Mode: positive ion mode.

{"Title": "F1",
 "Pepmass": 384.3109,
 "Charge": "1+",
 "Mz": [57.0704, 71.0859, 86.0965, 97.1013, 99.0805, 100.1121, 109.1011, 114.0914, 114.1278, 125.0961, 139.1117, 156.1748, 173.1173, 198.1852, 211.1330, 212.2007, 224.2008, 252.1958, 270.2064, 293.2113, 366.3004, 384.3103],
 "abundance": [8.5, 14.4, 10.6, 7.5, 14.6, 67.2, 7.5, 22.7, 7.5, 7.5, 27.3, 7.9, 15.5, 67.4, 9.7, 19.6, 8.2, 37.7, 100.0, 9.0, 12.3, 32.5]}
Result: Ion formula C22H42NO4+; adduct and structure open. tR 4.8 min.
Assigned peaks: m/z 57.0704 C4H9+; m/z 71.0859 C5H11+; m/z 86.0965 C5H12N+; m/z 97.1013 C7H13+; m/z 99.0805 C6H11O+; m/z 100.1121 C6H14N+; m/z 109.1011 C8H13+; m/z 114.0914 C6H12NO+; m/z 114.1278 C7H16N+; m/z 125.0961 C8H13O+; m/z 139.1117 C9H15O+; m/z 156.1748 C10H22N+; m/z 173.1173 C9H17O3+; m/z 198.1852 C12H24NO+; m/z 211.1330 C12H19O3+; m/z 212.2007 C13H26NO+; m/z 224.2008 C14H26NO+; m/z 252.1958 C15H26NO2+; m/z 270.2064 C15H28NO3+; m/z 366.3004 C22H40NO3+ (H2O lost); m/z 384.3103 C22H42NO4+ precursor

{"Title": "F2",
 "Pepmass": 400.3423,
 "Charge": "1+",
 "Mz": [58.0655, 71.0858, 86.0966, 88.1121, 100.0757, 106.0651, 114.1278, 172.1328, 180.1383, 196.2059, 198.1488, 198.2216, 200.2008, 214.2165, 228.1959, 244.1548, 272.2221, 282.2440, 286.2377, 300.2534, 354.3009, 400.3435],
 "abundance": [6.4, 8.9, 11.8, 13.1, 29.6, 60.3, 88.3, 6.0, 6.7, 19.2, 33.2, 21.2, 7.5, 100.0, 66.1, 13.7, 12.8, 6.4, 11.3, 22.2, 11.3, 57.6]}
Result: Ion formula C23H46NO4+; adduct and structure open. tR 4.9 min.
Assigned peaks: m/z 58.0655 C3H8N+; m/z 71.0858 C5H11+; m/z 86.0966 C5H12N+; m/z 88.1121 C5H14N+; m/z 100.0757 C5H10NO+; m/z 106.0651 C7H8N+; m/z 114.1278 C7H16N+; m/z 172.1328 C9H18NO2+; m/z 180.1383 C11H18NO+; m/z 196.2059 C13H26N+; m/z 198.1488 C11H20NO2+; m/z 198.2216 C13H28N+; m/z 200.2008 C12H26NO+; m/z 214.2165 C13H28NO+; m/z 228.1959 C13H26NO2+; m/z 244.1548 C12H22NO4+; m/z 272.2221 C15H30NO3+; m/z 286.2377 C16H32NO3+; m/z 300.2534 C17H34NO3+; m/z 354.3009 C21H40NO3+ (C2H6O lost); m/z 400.3435 C23H46NO4+ precursor

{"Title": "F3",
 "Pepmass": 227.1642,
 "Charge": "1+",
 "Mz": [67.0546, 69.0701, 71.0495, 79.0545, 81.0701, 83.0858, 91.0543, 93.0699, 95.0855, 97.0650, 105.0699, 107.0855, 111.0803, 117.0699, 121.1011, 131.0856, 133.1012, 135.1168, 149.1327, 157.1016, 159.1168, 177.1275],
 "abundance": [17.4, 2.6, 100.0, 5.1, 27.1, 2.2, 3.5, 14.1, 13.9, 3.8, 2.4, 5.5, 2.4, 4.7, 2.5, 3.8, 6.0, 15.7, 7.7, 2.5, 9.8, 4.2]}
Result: Ion formula C13H23O3+; adduct and structure open. tR 5.0 min.
Assigned peaks: m/z 67.0546 C5H7+; m/z 71.0495 C4H7O+; m/z 79.0545 C6H7+; m/z 81.0701 C6H9+; m/z 93.0699 C7H9+; m/z 95.0855 C7H11+; m/z 107.0855 C8H11+; m/z 117.0699 C9H9+; m/z 133.1012 C10H13+ (C3H10O3 lost); m/z 135.1168 C10H15+ (C3H8O3 lost); m/z 149.1327 C11H17+ (C2H6O3 lost); m/z 159.1168 C12H15+ (CH8O3 lost); m/z 177.1275 C12H17O+ (CH6O2 lost)

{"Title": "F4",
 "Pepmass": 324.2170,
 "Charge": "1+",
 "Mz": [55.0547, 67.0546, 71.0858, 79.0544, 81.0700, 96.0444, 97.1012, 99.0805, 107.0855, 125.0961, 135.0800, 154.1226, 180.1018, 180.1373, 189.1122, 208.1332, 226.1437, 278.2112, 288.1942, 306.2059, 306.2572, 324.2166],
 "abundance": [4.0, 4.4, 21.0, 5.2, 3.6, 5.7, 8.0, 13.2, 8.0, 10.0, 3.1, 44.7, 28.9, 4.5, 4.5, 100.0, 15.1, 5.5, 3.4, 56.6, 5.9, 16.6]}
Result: C18H30NO4+; most likely C18H29NO4 as [M+H]+. No structure assigned. tR 5.0 min.
Assigned peaks: m/z 67.0546 C5H7+; m/z 71.0858 C5H11+; m/z 79.0544 C6H7+; m/z 96.0444 C5H6NO+; m/z 97.1012 C7H13+; m/z 99.0805 C6H11O+; m/z 107.0855 C8H11+; m/z 125.0961 C8H13O+; m/z 154.1226 C9H16NO+; m/z 180.1018 C10H14NO2+; m/z 189.1122 C9H17O4+; m/z 208.1332 C12H18NO2+; m/z 226.1437 C12H20NO3+ (C6H10O lost); m/z 278.2112 C17H28NO2+ (CH2O2 lost); m/z 306.2059 C18H28NO3+ (H2O lost); m/z 324.2166 C18H30NO4+ precursor

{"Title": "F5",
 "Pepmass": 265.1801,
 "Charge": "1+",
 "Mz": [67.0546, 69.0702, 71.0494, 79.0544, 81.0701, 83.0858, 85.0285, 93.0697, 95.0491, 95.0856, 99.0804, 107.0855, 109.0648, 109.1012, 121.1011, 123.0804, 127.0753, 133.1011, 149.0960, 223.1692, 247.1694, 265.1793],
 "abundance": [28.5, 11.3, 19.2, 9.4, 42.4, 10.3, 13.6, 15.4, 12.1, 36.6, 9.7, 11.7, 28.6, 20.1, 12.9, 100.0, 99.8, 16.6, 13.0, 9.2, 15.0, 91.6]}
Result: Ion formula C16H25O3+; adduct and structure open. tR 5.0 min.
Assigned peaks: m/z 67.0546 C5H7+; m/z 69.0702 C5H9+; m/z 71.0494 C4H7O+; m/z 79.0544 C6H7+; m/z 81.0701 C6H9+; m/z 83.0858 C6H11+; m/z 85.0285 C4H5O2+; m/z 93.0697 C7H9+; m/z 95.0491 C6H7O+; m/z 95.0856 C7H11+; m/z 99.0804 C6H11O+; m/z 107.0855 C8H11+; m/z 109.0648 C7H9O+; m/z 109.1012 C8H13+; m/z 123.0804 C8H11O+; m/z 127.0753 C7H11O2+; m/z 133.1011 C10H13+; m/z 149.0960 C10H13O+; m/z 223.1692 C14H23O2+ (C2H2O lost); m/z 247.1694 C16H23O2+ (H2O lost); m/z 265.1793 C16H25O3+ precursor

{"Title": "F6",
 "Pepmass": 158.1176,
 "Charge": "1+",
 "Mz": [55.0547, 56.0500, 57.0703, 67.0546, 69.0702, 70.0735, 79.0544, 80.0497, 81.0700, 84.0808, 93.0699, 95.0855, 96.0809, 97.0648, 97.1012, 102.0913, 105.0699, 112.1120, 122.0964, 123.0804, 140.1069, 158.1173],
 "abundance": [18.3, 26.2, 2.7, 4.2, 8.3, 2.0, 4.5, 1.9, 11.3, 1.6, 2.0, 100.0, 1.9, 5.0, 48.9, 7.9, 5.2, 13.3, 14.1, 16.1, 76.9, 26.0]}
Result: Ion formula C8H16NO2+; adduct and structure open. tR 4.8 min.
Assigned peaks: m/z 55.0547 C4H7+; m/z 56.0500 C3H6N+; m/z 67.0546 C5H7+ (C3H9NO2 lost); m/z 69.0702 C5H9+ (C3H7NO2 lost); m/z 79.0544 C6H7+ (C2H9NO2 lost); m/z 81.0700 C6H9+ (C2H7NO2 lost); m/z 95.0855 C7H11+ (CH5NO2 lost); m/z 97.0648 C6H9O+ (C2H7NO lost); m/z 97.1012 C7H13+ (CH3NO2 lost); m/z 102.0913 C5H12NO+ (C3H4O lost); m/z 105.0699 C8H9+ (2 H2O + NH3 lost); m/z 112.1120 C7H14N+ (CH2O2 lost); m/z 122.0964 C8H12N+ (2 H2O lost); m/z 123.0804 C8H11O+ (H2O + NH3 lost); m/z 140.1069 C8H14NO+ (H2O lost); m/z 158.1173 C8H16NO2+ precursor

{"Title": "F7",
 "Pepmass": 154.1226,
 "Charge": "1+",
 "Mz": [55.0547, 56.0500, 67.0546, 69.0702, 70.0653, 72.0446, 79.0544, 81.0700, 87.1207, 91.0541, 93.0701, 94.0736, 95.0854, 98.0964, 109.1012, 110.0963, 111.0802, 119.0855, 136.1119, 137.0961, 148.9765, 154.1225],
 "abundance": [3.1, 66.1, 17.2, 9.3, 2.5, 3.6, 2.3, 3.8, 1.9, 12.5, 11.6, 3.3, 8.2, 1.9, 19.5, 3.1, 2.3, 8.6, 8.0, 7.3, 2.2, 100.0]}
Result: Ion formula C9H16NO+; adduct and structure open. tR 4.7 min.
Assigned peaks: m/z 55.0547 C4H7+ (C5H9NO lost); m/z 56.0500 C3H6N+ (C6H10O lost); m/z 67.0546 C5H7+ (C4H9NO lost); m/z 69.0702 C5H9+ (C4H7NO lost); m/z 72.0446 C3H6NO+ (C6H10 lost); m/z 81.0700 C6H9+ (C3H7NO lost); m/z 91.0541 C7H7+ (C2H9NO lost); m/z 93.0701 C7H9+ (C2H7NO lost); m/z 95.0854 C7H11+ (C2H5NO lost); m/z 109.1012 C8H13+ (CH3NO lost); m/z 110.0963 C7H12N+ (C2H4O lost); m/z 119.0855 C9H11+ (H2O + NH3 lost); m/z 136.1119 C9H14N+ (H2O lost); m/z 137.0961 C9H13O+ (NH3 lost); m/z 154.1225 C9H16NO+ precursor
Candidates for C9H17NO2 [M+H-H2O]+, with the chance of each: 11% gabapentin, NCC1(CC(=O)O)CCCCC1; 4% 9-iminononanoic acid, N=CCCCCCCCC(=O)O; 85% none of these

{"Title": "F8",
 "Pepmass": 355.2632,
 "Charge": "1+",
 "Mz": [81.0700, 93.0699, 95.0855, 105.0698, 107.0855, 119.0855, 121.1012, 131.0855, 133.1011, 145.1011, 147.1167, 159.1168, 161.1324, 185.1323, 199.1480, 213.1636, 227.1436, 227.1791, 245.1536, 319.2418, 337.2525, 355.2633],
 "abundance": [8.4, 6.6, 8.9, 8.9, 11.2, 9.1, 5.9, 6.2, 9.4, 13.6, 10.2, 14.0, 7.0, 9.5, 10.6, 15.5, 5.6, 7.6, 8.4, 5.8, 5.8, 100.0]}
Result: Ion formula C24H35O2+; adduct and structure open. tR 5.0 min.
Assigned peaks: m/z 81.0700 C6H9+; m/z 93.0699 C7H9+; m/z 95.0855 C7H11+; m/z 105.0698 C8H9+; m/z 107.0855 C8H11+; m/z 119.0855 C9H11+; m/z 131.0855 C10H11+; m/z 133.1011 C10H13+; m/z 145.1011 C11H13+; m/z 147.1167 C11H15+; m/z 159.1168 C12H15+; m/z 161.1324 C12H17+; m/z 185.1323 C14H17+; m/z 199.1480 C15H19+; m/z 213.1636 C16H21+; m/z 227.1436 C16H19O+; m/z 227.1791 C17H23+; m/z 245.1536 C16H21O2+; m/z 319.2418 C24H31+ (2 H2O lost); m/z 337.2525 C24H33O+ (H2O lost); m/z 355.2633 C24H35O2+ precursor

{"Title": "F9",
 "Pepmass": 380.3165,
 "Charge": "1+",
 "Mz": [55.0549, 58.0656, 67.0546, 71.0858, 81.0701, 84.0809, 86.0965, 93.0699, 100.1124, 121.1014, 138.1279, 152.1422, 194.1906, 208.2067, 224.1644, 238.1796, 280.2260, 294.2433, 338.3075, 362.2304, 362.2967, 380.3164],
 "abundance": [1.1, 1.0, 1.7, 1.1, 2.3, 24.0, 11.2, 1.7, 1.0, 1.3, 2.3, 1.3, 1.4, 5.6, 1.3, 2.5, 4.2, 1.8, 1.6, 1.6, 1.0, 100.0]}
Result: Ion formula C23H42NO3+; adduct and structure open. tR 4.8 min.
Assigned peaks: m/z 55.0549 C4H7+; m/z 58.0656 C3H8N+; m/z 67.0546 C5H7+; m/z 71.0858 C5H11+; m/z 81.0701 C6H9+; m/z 84.0809 C5H10N+; m/z 86.0965 C5H12N+; m/z 93.0699 C7H9+; m/z 100.1124 C6H14N+; m/z 138.1279 C9H16N+; m/z 194.1906 C13H24N+; m/z 208.2067 C14H26N+; m/z 224.1644 C13H22NO2+; m/z 238.1796 C14H24NO2+; m/z 294.2433 C18H32NO2+ (C5H10O lost); m/z 380.3164 C23H42NO3+ precursor

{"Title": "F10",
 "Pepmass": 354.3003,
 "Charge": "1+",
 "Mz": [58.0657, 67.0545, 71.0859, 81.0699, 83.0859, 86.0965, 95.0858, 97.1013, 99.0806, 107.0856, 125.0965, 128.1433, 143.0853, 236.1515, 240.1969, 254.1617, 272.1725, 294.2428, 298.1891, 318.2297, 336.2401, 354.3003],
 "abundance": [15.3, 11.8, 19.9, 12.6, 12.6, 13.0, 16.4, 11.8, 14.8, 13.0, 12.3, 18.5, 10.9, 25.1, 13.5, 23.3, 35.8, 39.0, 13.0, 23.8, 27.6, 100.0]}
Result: Ion formula C21H40NO3+; adduct and structure open. tR 4.6 min.
Assigned peaks: m/z 58.0657 C3H8N+; m/z 67.0545 C5H7+; m/z 71.0859 C5H11+; m/z 81.0699 C6H9+; m/z 83.0859 C6H11+; m/z 86.0965 C5H12N+; m/z 95.0858 C7H11+; m/z 97.1013 C7H13+; m/z 99.0806 C6H11O+; m/z 107.0856 C8H11+; m/z 125.0965 C8H13O+; m/z 128.1433 C8H18N+; m/z 143.0853 C11H11+; m/z 294.2428 C18H32NO2+ (C3H8O lost); m/z 354.3003 C21H40NO3+ precursor

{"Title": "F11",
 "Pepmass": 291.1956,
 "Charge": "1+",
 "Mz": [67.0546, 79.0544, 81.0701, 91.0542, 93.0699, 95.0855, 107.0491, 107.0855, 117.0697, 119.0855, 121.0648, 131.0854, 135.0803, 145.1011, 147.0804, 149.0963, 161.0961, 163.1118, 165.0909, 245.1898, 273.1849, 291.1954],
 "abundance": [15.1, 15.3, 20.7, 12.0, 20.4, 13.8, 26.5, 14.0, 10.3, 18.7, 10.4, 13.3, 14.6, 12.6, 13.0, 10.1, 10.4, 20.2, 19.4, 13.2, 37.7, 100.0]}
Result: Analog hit: FA 18:4;O | [M+H-H2O]+ | delta +15.9949 | +O. Ion formula C18H27O3+. Treat the relationship as a lead only. tR 4.9 min.
Assigned peaks: m/z 67.0546 C5H7+; m/z 79.0544 C6H7+; m/z 81.0701 C6H9+; m/z 91.0542 C7H7+; m/z 93.0699 C7H9+; m/z 95.0855 C7H11+; m/z 107.0491 C7H7O+; m/z 107.0855 C8H11+; m/z 117.0697 C9H9+; m/z 119.0855 C9H11+; m/z 121.0648 C8H9O+; m/z 131.0854 C10H11+; m/z 135.0803 C9H11O+; m/z 145.1011 C11H13+; m/z 147.0804 C10H11O+; m/z 149.0963 C10H13O+; m/z 161.0961 C11H13O+; m/z 163.1118 C11H15O+; m/z 165.0909 C10H13O2+; m/z 245.1898 C17H25O+ (CH2O2 lost); m/z 273.1849 C18H25O2+ (H2O lost); m/z 291.1954 C18H27O3+ precursor

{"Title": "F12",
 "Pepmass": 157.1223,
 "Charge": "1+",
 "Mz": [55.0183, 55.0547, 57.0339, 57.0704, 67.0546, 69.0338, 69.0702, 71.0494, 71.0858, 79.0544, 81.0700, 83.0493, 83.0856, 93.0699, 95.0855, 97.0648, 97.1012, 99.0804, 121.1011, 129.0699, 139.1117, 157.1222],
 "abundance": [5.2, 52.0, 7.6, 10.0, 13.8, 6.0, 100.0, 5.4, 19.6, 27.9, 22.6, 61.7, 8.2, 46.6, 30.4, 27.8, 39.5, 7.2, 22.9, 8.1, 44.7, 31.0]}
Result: C9H17O2+; most likely C9H16O2 as [M+H]+. No structure assigned. tR 4.8 min.
Assigned peaks: m/z 55.0183 C3H3O+; m/z 55.0547 C4H7+; m/z 57.0339 C3H5O+; m/z 57.0704 C4H9+; m/z 67.0546 C5H7+ (C4H10O2 lost); m/z 69.0338 C4H5O+ (C5H12O lost); m/z 69.0702 C5H9+ (C4H8O2 lost); m/z 71.0494 C4H7O+ (C5H10O lost); m/z 71.0858 C5H11+ (C4H6O2 lost); m/z 79.0544 C6H7+ (C3H10O2 lost); m/z 81.0700 C6H9+ (C3H8O2 lost); m/z 83.0493 C5H7O+ (C4H10O lost); m/z 83.0856 C6H11+ (C3H6O2 lost); m/z 93.0699 C7H9+ (C2H8O2 lost); m/z 95.0855 C7H11+ (C2H6O2 lost); m/z 97.0648 C6H9O+ (C3H8O lost); m/z 97.1012 C7H13+ (C2H4O2 lost); m/z 99.0804 C6H11O+ (C3H6O lost); m/z 139.1117 C9H15O+ (H2O lost); m/z 157.1222 C9H17O2+ precursor
Candidates for C9H16O2 [M+H]+, with the chance of each: 7% Hept-trans-2-en-1-yl acetate, CCCCC=CCOC(C)=O; 6% hex-2-en-1-yl propanoate, CCCC=CCOC(=O)CC; 4% Delta-nonalactone, CCCCC1CCCC(=O)O1; 3% Allyl hexanoate, C=CCOC(=O)CCCCC; 80% none of these

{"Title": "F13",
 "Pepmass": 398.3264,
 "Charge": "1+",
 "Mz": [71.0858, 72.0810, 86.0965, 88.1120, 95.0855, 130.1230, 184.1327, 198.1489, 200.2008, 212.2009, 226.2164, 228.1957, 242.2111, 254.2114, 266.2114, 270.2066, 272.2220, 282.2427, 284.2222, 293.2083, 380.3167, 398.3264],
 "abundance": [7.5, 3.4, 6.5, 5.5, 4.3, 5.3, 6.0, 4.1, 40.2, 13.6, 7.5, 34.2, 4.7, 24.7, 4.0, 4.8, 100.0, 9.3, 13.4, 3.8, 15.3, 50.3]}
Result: Ion formula C23H44NO4+; adduct and structure open. tR 4.9 min.
Assigned peaks: m/z 71.0858 C5H11+; m/z 86.0965 C5H12N+; m/z 88.1120 C5H14N+; m/z 95.0855 C7H11+; m/z 130.1230 C7H16NO+; m/z 184.1327 C10H18NO2+; m/z 198.1489 C11H20NO2+; m/z 200.2008 C12H26NO+; m/z 212.2009 C13H26NO+; m/z 226.2164 C14H28NO+; m/z 228.1957 C13H26NO2+; m/z 242.2111 C14H28NO2+; m/z 254.2114 C15H28NO2+; m/z 270.2066 C15H28NO3+; m/z 272.2220 C15H30NO3+; m/z 282.2427 C17H32NO2+; m/z 284.2222 C16H30NO3+; m/z 380.3167 C23H42NO3+ (H2O lost); m/z 398.3264 C23H44NO4+ precursor

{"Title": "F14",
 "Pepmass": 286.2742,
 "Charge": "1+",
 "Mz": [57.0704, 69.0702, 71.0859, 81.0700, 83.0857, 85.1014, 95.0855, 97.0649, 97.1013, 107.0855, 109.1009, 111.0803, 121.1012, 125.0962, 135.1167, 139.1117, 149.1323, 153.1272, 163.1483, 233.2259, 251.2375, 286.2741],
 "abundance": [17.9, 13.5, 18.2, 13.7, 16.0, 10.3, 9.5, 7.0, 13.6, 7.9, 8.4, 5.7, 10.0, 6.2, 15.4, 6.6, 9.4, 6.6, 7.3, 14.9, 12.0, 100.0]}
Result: Ion formula C17H36NO2+; adduct and structure open. Class: Fatty Acyls. tR 4.9 min.
Assigned peaks: m/z 57.0704 C4H9+; m/z 69.0702 C5H9+; m/z 71.0859 C5H11+; m/z 81.0700 C6H9+; m/z 83.0857 C6H11+; m/z 85.1014 C6H13+; m/z 95.0855 C7H11+; m/z 97.0649 C6H9O+; m/z 97.1013 C7H13+; m/z 107.0855 C8H11+; m/z 109.1009 C8H13+; m/z 111.0803 C7H11O+; m/z 125.0962 C8H13O+; m/z 135.1167 C10H15+; m/z 139.1117 C9H15O+; m/z 149.1323 C11H17+; m/z 153.1272 C10H17O+; m/z 233.2259 C17H29+ (2 H2O + NH3 lost); m/z 251.2375 C17H31O+ (H2O + NH3 lost); m/z 286.2741 C17H36NO2+ precursor

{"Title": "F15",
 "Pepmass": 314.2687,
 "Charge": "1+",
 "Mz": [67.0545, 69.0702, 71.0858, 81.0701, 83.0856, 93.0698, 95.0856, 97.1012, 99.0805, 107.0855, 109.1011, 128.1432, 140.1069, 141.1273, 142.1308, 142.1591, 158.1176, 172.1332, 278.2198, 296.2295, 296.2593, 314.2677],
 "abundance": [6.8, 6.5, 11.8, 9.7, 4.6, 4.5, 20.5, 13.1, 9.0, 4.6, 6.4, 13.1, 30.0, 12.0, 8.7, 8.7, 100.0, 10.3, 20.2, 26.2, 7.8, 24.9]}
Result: C18H36NO3+; most likely C18H35NO3 as [M+H]+. No structure assigned. tR 4.9 min.
Assigned peaks: m/z 67.0545 C5H7+; m/z 69.0702 C5H9+; m/z 71.0858 C5H11+; m/z 81.0701 C6H9+; m/z 83.0856 C6H11+; m/z 93.0698 C7H9+; m/z 95.0856 C7H11+; m/z 97.1012 C7H13+; m/z 99.0805 C6H11O+; m/z 107.0855 C8H11+; m/z 109.1011 C8H13+; m/z 128.1432 C8H18N+; m/z 140.1069 C8H14NO+; m/z 141.1273 C9H17O+; m/z 142.1591 C9H20N+; m/z 158.1176 C8H16NO2+; m/z 172.1332 C9H18NO2+; m/z 296.2593 C18H34NO2+ (H2O lost); m/z 314.2677 C18H36NO3+ precursor

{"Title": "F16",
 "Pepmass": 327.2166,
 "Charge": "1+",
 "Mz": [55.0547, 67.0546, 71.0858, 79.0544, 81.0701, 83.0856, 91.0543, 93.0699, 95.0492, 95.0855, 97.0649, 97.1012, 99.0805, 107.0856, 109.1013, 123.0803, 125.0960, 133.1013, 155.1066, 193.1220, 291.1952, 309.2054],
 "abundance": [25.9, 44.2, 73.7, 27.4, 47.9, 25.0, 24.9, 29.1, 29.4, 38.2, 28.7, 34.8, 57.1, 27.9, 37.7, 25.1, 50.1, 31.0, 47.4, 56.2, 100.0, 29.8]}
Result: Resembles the [M+H]+ spectrum of FA 18:3;O (m/z 295.2268); the precursor differs by +O2. That gives C18H30O5 ([M+H]+). The link is tentative. tR 4.7 min.
Assigned peaks: m/z 55.0547 C4H7+; m/z 67.0546 C5H7+; m/z 71.0858 C5H11+; m/z 79.0544 C6H7+; m/z 81.0701 C6H9+; m/z 83.0856 C6H11+; m/z 91.0543 C7H7+; m/z 93.0699 C7H9+; m/z 95.0492 C6H7O+; m/z 95.0855 C7H11+; m/z 97.0649 C6H9O+; m/z 97.1012 C7H13+; m/z 99.0805 C6H11O+; m/z 107.0856 C8H11+; m/z 109.1013 C8H13+; m/z 123.0803 C8H11O+; m/z 125.0960 C8H13O+; m/z 133.1013 C10H13+; m/z 155.1066 C9H15O2+; m/z 193.1220 C12H17O2+; m/z 309.2054 C18H29O4+ (H2O lost)

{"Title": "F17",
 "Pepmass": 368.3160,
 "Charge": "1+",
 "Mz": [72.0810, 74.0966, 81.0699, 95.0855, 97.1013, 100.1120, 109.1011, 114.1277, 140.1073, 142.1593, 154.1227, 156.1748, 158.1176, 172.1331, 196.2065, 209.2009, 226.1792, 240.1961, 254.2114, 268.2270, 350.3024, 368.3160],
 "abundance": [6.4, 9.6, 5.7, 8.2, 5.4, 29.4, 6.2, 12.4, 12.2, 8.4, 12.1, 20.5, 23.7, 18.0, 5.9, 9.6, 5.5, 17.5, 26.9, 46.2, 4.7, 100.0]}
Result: Ion formula C22H42NO3+; adduct and structure open. tR 5.0 min.
Assigned peaks: m/z 72.0810 C4H10N+; m/z 74.0966 C4H12N+; m/z 81.0699 C6H9+; m/z 95.0855 C7H11+; m/z 97.1013 C7H13+; m/z 100.1120 C6H14N+; m/z 109.1011 C8H13+; m/z 114.1277 C7H16N+; m/z 140.1073 C8H14NO+; m/z 142.1593 C9H20N+; m/z 154.1227 C9H16NO+; m/z 156.1748 C10H22N+; m/z 158.1176 C8H16NO2+; m/z 172.1331 C9H18NO2+; m/z 196.2065 C13H26N+; m/z 226.1792 C13H24NO2+; m/z 240.1961 C14H26NO2+; m/z 254.2114 C15H28NO2+; m/z 268.2270 C16H30NO2+; m/z 368.3160 C22H42NO3+ precursor

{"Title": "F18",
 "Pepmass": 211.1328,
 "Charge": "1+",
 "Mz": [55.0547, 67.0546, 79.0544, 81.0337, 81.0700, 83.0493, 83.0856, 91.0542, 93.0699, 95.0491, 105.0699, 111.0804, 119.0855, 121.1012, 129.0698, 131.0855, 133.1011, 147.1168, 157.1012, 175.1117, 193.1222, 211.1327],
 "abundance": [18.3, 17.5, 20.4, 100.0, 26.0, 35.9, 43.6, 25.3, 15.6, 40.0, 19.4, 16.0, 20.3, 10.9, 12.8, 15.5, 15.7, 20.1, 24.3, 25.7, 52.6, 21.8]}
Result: Ion formula C12H19O3+; adduct and structure open. tR 4.7 min.
Assigned peaks: m/z 55.0547 C4H7+; m/z 67.0546 C5H7+; m/z 79.0544 C6H7+; m/z 81.0337 C5H5O+; m/z 81.0700 C6H9+; m/z 83.0493 C5H7O+; m/z 83.0856 C6H11+; m/z 91.0542 C7H7+; m/z 93.0699 C7H9+; m/z 95.0491 C6H7O+; m/z 105.0699 C8H9+; m/z 111.0804 C7H11O+; m/z 119.0855 C9H11+ (C3H8O3 lost); m/z 129.0698 C10H9+ (C2H10O3 lost); m/z 131.0855 C10H11+ (C2H8O3 lost); m/z 133.1011 C10H13+ (C2H6O3 lost); m/z 147.1168 C11H15+ (CH2O2 + H2O lost); m/z 157.1012 C12H13+ (3 H2O lost); m/z 175.1117 C12H15O+ (2 H2O lost); m/z 193.1222 C12H17O2+ (H2O lost); m/z 211.1327 C12H19O3+ precursor

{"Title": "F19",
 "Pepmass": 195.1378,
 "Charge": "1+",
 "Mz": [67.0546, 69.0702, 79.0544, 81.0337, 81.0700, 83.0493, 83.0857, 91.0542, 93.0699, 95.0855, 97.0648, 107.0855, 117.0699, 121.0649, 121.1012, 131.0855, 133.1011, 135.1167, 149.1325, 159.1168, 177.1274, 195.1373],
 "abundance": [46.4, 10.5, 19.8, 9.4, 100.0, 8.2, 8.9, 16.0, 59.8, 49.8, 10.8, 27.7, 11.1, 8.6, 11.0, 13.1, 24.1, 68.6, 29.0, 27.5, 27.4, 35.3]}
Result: Ion formula C12H19O2+; adduct and structure open. tR 5.0 min.
Assigned peaks: m/z 67.0546 C5H7+; m/z 69.0702 C5H9+; m/z 79.0544 C6H7+; m/z 81.0337 C5H5O+; m/z 81.0700 C6H9+; m/z 83.0493 C5H7O+; m/z 83.0857 C6H11+; m/z 91.0542 C7H7+; m/z 93.0699 C7H9+; m/z 95.0855 C7H11+; m/z 97.0648 C6H9O+ (C6H10O lost); m/z 107.0855 C8H11+ (C4H8O2 lost); m/z 117.0699 C9H9+ (C3H10O2 lost); m/z 121.0649 C8H9O+ (C4H10O lost); m/z 131.0855 C10H11+ (C2H8O2 lost); m/z 133.1011 C10H13+ (C2H6O2 lost); m/z 135.1167 C10H15+ (C2H4O2 lost); m/z 149.1325 C11H17+ (CH2O2 lost); m/z 159.1168 C12H15+ (2 H2O lost); m/z 177.1274 C12H17O+ (H2O lost); m/z 195.1373 C12H19O2+ precursor

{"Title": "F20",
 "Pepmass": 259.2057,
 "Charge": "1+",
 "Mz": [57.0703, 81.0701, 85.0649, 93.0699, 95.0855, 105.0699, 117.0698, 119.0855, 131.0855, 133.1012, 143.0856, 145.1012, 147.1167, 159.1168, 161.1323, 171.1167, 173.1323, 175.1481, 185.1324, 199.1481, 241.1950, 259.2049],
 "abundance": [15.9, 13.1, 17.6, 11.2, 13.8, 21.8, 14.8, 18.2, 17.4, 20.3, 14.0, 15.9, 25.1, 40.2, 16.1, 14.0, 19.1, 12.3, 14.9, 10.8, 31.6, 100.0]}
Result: Ion formula C18H27O+; adduct and structure open. tR 4.9 min.
Assigned peaks: m/z 57.0703 C4H9+; m/z 81.0701 C6H9+; m/z 85.0649 C5H9O+; m/z 93.0699 C7H9+; m/z 95.0855 C7H11+; m/z 105.0699 C8H9+; m/z 117.0698 C9H9+; m/z 119.0855 C9H11+; m/z 131.0855 C10H11+; m/z 133.1012 C10H13+; m/z 143.0856 C11H11+; m/z 145.1012 C11H13+; m/z 147.1167 C11H15+; m/z 159.1168 C12H15+; m/z 161.1323 C12H17+ (C6H10O lost); m/z 171.1167 C13H15+ (C5H12O lost); m/z 173.1323 C13H17+ (C5H10O lost); m/z 175.1481 C13H19+ (C5H8O lost); m/z 185.1324 C14H17+ (C4H10O lost); m/z 199.1481 C15H19+ (C3H8O lost); m/z 241.1950 C18H25+ (H2O lost); m/z 259.2049 C18H27O+ precursor

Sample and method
Source given for the study: environmental samples
Mass spectrometer: Q Exactive
Preparation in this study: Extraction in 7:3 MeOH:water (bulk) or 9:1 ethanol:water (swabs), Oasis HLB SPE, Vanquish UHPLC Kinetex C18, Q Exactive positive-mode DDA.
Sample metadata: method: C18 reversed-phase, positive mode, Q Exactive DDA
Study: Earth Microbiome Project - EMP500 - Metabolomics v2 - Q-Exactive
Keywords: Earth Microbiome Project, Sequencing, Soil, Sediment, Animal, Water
